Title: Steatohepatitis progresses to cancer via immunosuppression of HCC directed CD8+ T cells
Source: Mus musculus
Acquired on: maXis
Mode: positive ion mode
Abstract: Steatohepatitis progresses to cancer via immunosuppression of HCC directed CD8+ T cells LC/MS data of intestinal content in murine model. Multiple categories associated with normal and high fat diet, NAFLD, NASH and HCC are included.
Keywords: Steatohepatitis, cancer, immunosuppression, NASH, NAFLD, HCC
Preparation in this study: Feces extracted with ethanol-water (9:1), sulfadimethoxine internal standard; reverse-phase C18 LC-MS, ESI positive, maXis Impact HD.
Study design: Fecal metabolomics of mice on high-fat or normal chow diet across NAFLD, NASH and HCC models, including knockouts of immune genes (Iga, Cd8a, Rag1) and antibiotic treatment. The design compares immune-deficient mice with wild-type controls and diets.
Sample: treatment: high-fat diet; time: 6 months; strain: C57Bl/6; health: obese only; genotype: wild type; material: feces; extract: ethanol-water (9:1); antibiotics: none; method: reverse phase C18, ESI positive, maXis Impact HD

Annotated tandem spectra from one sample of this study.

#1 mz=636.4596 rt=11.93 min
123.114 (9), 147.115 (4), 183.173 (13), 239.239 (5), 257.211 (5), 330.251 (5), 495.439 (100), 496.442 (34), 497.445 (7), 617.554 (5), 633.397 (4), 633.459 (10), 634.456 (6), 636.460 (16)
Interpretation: Fragments are those of a phosphatidylethanolamine. Mass fits PE 28:0, C33H66NO8P, as [M+H]+.
Assigned peaks: 636.460: C33H67NO8P+ precursor | 495.439: C31H59O4+ | 183.173: C12H23O+ | 147.115: C11H15+ | 123.114: C9H15+

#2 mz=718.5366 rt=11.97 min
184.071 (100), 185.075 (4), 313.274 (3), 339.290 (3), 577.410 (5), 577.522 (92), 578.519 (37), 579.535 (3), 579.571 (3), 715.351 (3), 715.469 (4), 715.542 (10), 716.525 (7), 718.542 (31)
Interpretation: Ion formula C39H77NO8P+; adduct and structure open. Class: Glycerophospholipids. (p = 1.00).
Assigned peaks: 578.519: C33H73NO4P+ | 577.522: C34H74O4P+ | 184.071: C5H15NO4P+

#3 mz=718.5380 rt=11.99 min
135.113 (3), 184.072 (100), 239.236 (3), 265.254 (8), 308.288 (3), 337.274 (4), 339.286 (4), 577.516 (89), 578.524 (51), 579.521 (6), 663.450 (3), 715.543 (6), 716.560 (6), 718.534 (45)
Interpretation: Ion formula C39H77NO8P+; adduct and structure open. Class: Glycerophospholipids. (p = 1.00).
Assigned peaks: 718.534: C39H77NO8P+ precursor | 578.524: C33H73NO4P+ | 577.516: C37H69O4+ | 339.286: C21H39O3+ | 184.072: C5H15NO4P+

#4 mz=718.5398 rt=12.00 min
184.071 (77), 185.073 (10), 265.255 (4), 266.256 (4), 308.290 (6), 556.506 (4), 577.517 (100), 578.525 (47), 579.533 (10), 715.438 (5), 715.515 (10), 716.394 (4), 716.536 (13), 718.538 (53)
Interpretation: Ion formula C39H77NO8P+; adduct and structure open. Class: Glycerophospholipids. (p = 1.00).
Assigned peaks: 718.538: C39H77NO8P+ precursor | 579.533: C37H71O4+ | 578.525: C33H73NO4P+ | 577.517: C37H69O4+ | 308.290: C20H38NO+ | 184.071: C5H15NO4P+

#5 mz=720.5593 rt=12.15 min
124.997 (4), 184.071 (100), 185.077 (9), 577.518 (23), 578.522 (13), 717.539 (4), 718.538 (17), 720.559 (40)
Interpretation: [M+H]+ of PC 31:0, C39H78NO8P. (p = 0.96).
Assigned peaks: 578.522: C33H73NO4P+ | 577.518: C37H69O4+ | 184.071: C5H15NO4P+ | 124.997: C2H6O4P+

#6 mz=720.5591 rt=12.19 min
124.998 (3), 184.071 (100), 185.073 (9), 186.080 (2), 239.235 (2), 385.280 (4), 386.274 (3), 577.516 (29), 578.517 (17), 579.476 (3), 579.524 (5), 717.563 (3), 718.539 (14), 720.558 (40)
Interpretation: [M+H]+ of PC 31:0, C39H78NO8P. (p = 0.94).
Assigned peaks: 578.517: C33H73NO4P+ | 577.516: C37H69O4+ | 184.071: C5H15NO4P+

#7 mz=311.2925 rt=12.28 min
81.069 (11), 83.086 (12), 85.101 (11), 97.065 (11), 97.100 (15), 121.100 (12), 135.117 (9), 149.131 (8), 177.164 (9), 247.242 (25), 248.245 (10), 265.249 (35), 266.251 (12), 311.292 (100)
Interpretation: Ion C20H39O2+, likely [M+H]+ of C20H38O2; structure open. Class: Fatty Acyls. (p = 0.96).
Assigned peaks: 311.292: C20H39O2+ precursor | 265.249: C18H33O+ | 149.131: C11H17+ | 121.100: C9H13+ | 97.100: C7H13+ | 97.065: C6H9O+ | 85.101: C6H13+ | 83.086: C6H11+ | 81.069: C6H9+

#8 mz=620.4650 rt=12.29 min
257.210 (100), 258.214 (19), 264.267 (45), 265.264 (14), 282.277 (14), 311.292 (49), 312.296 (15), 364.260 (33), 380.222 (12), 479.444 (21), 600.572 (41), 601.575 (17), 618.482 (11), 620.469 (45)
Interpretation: Ion C33H67NO7P+, likely [M+H]+ of C33H66NO7P; structure open. Class: Glycerophospholipids. (p = 0.95).
Assigned peaks: 479.444: C31H59O3+ | 364.260: C18H39NO4P+ | 311.292: C20H39O2+ | 282.277: C18H36NO+ | 264.267: C18H34N+ | 257.210: C15H29O3+

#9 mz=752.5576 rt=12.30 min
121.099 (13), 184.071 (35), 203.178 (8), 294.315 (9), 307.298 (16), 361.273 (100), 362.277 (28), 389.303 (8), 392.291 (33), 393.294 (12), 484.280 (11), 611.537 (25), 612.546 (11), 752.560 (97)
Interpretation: Ion formula C43H79NO7P+; adduct and structure open. Class: Glycerophospholipids. (p = 1.00).
Assigned peaks: 752.560: C43H79NO7P+ precursor | 611.537: C41H71O3+ | 484.280: C25H43NO6P+ | 389.303: C25H41O3+ | 307.298: C21H39O+ | 294.315: C20H40N+ | 203.178: C15H23+ | 184.071: C5H15NO4P+ | 121.099: C9H13+

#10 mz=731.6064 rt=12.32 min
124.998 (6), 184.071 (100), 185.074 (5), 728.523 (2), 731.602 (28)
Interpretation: Fragments are those of a sphingomyelin. Mass fits SM 36:1;O2, C41H83N2O6P, as [M+H]+.
Assigned peaks: 731.602: C41H84N2O6P+ precursor | 184.071: C5H15NO4P+

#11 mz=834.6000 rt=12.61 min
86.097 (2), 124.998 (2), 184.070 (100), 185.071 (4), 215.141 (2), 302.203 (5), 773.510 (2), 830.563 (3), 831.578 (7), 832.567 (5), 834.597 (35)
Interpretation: Level 3: PC 40:6 | C48H84NO8P | [M+H]+.
Assigned peaks: 834.597: C48H85NO8P+ precursor | 184.070: C5H15NO4P+

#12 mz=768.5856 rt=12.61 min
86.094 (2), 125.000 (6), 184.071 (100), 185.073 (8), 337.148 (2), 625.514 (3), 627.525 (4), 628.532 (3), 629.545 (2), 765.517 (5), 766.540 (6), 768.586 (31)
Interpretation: ether phosphatidylcholine; PC O-36:4; C44H82NO7P; [M+H]+.
Assigned peaks: 768.586: C44H83NO7P+ precursor | 184.071: C5H15NO4P+ | 125.000: C2H6O4P+

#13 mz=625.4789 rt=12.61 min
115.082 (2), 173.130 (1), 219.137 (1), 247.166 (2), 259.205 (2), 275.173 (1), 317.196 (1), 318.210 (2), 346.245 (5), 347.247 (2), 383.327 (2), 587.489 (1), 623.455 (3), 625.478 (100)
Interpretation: Ion formula C38H66NaO5+; adduct and structure open. Another ion of the same compound would help confirm this. (p = 0.91).
Assigned peaks: 625.478: C38H66NaO5+ precursor | 259.205: C18H27O+ | 219.137: C14H19O2+ | 173.130: C13H17+

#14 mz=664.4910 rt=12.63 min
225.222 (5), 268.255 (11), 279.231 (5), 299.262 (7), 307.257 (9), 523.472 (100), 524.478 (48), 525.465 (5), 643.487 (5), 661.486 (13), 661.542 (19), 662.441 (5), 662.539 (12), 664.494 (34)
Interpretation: PE 30:0, C35H70NO8P, [M+H]+; phosphatidylethanolamine by its class-specific fragments.
Assigned peaks: 279.231: C18H31O2+

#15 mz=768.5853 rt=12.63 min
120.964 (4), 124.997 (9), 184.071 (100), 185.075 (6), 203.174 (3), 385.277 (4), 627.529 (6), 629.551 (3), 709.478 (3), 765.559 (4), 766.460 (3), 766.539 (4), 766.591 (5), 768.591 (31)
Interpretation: Lipid: PC O-36:4 (C44H82NO7P, [M+H]+).
Assigned peaks: 768.591: C44H83NO7P+ precursor | 627.529: C41H71O4+ | 184.071: C5H15NO4P+

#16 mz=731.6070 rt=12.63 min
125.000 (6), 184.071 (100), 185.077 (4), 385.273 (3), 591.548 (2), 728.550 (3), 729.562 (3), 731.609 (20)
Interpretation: Fragments are those of a sphingomyelin. Mass fits SM 36:1;O2, C41H83N2O6P, as [M+H]+. Sum composition; the individual chains are not resolved.
Assigned peaks: 184.071: C5H15NO4P+

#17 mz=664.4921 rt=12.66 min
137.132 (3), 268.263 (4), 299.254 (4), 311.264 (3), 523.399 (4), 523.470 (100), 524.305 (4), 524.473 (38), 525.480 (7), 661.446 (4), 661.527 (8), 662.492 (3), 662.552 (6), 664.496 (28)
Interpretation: Fragments are those of a phosphatidylethanolamine. Mass fits PE 30:0, C35H70NO8P, as [M+H]+.
Assigned peaks: 525.480: C33H65O4+ | 523.470: C33H63O4+ | 268.263: C17H34NO+

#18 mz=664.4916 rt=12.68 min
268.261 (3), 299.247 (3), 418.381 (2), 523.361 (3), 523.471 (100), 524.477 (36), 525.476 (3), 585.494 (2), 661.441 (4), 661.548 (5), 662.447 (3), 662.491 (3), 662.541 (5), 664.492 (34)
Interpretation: Level 3: PE 30:0 | C35H70NO8P | [M+H]+.
Assigned peaks: 664.492: C35H71NO8P+ precursor | 523.471: C33H63O4+

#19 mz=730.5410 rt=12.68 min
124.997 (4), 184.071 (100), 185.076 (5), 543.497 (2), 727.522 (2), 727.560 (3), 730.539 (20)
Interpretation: Ion formula C40H77NO8P+; adduct and structure open. Class: Glycerophospholipids. (p = 1.00).
Assigned peaks: 730.539: C40H77NO8P+ precursor | 184.071: C5H15NO4P+ | 124.997: C2H6O4P+

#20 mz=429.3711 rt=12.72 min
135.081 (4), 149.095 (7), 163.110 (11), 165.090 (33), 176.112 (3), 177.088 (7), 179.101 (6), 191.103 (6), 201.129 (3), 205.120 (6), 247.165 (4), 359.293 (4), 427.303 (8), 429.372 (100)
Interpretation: Ion formula C29H49O2+; adduct and structure open. (p = 0.96).
Assigned peaks: 359.293: C24H39O2+ | 247.165: C16H23O2+ | 205.120: C13H17O2+ | 191.103: C12H15O2+ | 177.088: C11H13O2+ | 165.090: C10H13O2+ | 163.110: C11H15O+ | 149.095: C10H13O+

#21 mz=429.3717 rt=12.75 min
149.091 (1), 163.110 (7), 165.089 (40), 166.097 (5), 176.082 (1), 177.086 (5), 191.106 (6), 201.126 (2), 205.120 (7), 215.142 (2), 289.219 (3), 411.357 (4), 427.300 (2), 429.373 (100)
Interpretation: Ion formula C29H49O2+; adduct and structure open. Class: Prenol lipids. (p = 0.98).
Assigned peaks: 429.373: C29H49O2+ precursor | 411.357: C29H47O+ | 215.142: C15H19O+ | 205.120: C13H17O2+ | 201.126: C14H17O+ | 191.106: C12H15O2+ | 165.089: C10H13O2+ | 163.110: C11H15O+

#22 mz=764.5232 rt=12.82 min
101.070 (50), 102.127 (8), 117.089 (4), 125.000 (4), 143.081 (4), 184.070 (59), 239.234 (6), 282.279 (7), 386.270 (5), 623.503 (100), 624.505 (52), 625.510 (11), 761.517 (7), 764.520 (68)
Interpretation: Ion formula C43H75NO8P+; adduct and structure open. Class: Glycerophospholipids. (p = 0.97).
Assigned peaks: 764.520: C43H75NO8P+ precursor | 624.505: C37H71NO4P+ | 623.503: C41H67O4+ | 282.279: C18H36NO+ | 239.234: C16H31O+ | 184.070: C5H15NO4P+ | 102.127: C6H16N+

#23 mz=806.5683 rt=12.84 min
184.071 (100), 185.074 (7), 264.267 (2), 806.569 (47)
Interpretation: [M+H]+ of PC 38:6, C46H80NO8P (rule-based lipid annotation).
Assigned peaks: 806.569: C46H81NO8P+ precursor | 184.071: C5H15NO4P+

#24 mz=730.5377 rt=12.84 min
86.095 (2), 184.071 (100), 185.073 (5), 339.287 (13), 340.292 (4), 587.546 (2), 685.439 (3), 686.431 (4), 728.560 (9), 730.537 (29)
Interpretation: Level 3: PC 32:2 | C40H76NO8P | [M+H]+.
Assigned peaks: 730.537: C40H77NO8P+ precursor | 339.287: C21H39O3+ | 184.071: C5H15NO4P+

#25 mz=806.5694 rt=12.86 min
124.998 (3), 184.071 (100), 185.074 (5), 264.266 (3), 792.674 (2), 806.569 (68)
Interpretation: Lipid: PC 38:6 (C46H80NO8P, [M+H]+).
Assigned peaks: 806.569: C46H81NO8P+ precursor | 184.071: C5H15NO4P+

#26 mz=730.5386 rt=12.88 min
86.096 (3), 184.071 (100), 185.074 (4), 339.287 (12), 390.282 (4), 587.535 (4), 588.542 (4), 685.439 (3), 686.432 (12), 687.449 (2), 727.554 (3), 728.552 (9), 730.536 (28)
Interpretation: PC 32:2, C40H76NO8P, [M+H]+; phosphatidylcholine by its class-specific fragments.
Assigned peaks: 730.536: C40H77NO8P+ precursor | 339.287: C21H39O3+ | 184.071: C5H15NO4P+

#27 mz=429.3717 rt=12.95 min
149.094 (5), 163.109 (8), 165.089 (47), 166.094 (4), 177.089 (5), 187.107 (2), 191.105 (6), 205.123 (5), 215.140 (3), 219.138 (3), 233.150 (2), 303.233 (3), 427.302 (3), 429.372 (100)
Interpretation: Ion formula C29H49O2+; adduct and structure open. Class: Prenol lipids. (p = 0.99).
Assigned peaks: 429.372: C29H49O2+ precursor | 233.150: C15H21O2+ | 215.140: C15H19O+ | 191.105: C12H15O2+ | 177.089: C11H13O2+ | 165.089: C10H13O2+ | 163.109: C11H15O+ | 149.094: C10H13O+
Candidates, with the chance of each: Cc1c(C)c2c(c(C)c1O)C=CC(C)(CCCC(C)CCCC(C)CCCC(C)C)O2 as [M+H]+ (0.12) | Tocopherylquinone, CC1=C(C)C(=O)C(CCC(C)(O)CCCC(C)CCCC(C)CCCC(C)C)=C(C)C1=O as [M+H-H2O]+ (0.09) | Cc1c(C)c2c(c(C)c1O)CCC(C)(CCCC(C)CCCC(C)CCCC(C)(C)O)O2 as [M+H-H2O]+ (0.04) | 13-hydroxy-alpha-tocopherol, Cc1c(C)c2c(c(C)c1O)CCC(C)(CCCC(C)CCCC(C)CCCC(C)CO)O2 as [M+H-H2O]+ (0.03) | other (0.72)

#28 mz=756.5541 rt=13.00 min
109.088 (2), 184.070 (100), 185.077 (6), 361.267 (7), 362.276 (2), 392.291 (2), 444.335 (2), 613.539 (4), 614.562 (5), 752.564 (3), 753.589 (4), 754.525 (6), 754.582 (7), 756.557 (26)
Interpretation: Fragments are those of a phosphatidylcholine. Mass fits PC 34:3, C42H78NO8P, as [M+H]+.
Assigned peaks: 361.267: C23H37O3+ | 184.070: C5H15NO4P+

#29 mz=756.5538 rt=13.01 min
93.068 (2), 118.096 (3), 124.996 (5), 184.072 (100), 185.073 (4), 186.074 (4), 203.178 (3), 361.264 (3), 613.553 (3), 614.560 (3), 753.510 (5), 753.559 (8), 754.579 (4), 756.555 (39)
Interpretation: Fragments are those of a phosphatidylcholine. Mass fits PC 34:3, C42H78NO8P, as [M+H]+.
Assigned peaks: 756.555: C42H79NO8P+ precursor | 184.072: C5H15NO4P+

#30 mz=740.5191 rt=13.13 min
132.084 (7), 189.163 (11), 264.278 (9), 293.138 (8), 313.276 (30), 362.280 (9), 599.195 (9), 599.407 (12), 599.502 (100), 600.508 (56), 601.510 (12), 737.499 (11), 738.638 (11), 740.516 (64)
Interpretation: phosphatidylethanolamine; PE 36:4; C41H74NO8P; [M+H]+.
Assigned peaks: 740.516: C41H75NO8P+ precursor | 599.502: C39H67O4+ | 189.163: C14H21+

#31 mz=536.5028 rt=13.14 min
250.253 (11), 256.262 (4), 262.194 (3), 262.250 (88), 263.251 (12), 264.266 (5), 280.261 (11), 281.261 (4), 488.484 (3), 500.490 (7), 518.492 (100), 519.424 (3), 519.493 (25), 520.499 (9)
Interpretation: Ion C34H66NO3+, likely [M+H]+ of C34H65NO3; structure open. Class: Sphingolipids. (p = 0.98).
Assigned peaks: 518.492: C34H64NO2+ | 280.261: C18H34NO+ | 264.266: C18H34N+ | 262.250: C18H32N+ | 250.253: C17H32N+

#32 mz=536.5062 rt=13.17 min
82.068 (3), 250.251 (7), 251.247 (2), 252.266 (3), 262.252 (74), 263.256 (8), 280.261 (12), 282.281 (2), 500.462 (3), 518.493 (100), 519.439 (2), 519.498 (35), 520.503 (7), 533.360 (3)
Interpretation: Ion C34H66NO3+, likely [M+H]+ of C34H65NO3; structure open. Class: Sphingolipids. (p = 0.97).
Assigned peaks: 518.493: C34H64NO2+ | 280.261: C18H34NO+ | 262.252: C18H32N+ | 250.251: C17H32N+

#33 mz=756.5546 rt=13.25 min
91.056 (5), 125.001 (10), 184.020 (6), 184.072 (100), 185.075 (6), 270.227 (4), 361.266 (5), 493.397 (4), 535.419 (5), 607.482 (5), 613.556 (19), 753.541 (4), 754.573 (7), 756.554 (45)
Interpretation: phosphatidylcholine; PC 34:3; C42H78NO8P; [M+H]+. Only the total of carbons and double bonds is known.
Assigned peaks: 756.554: C42H79NO8P+ precursor | 493.397: C27H58O5P+ | 184.072: C5H15NO4P+
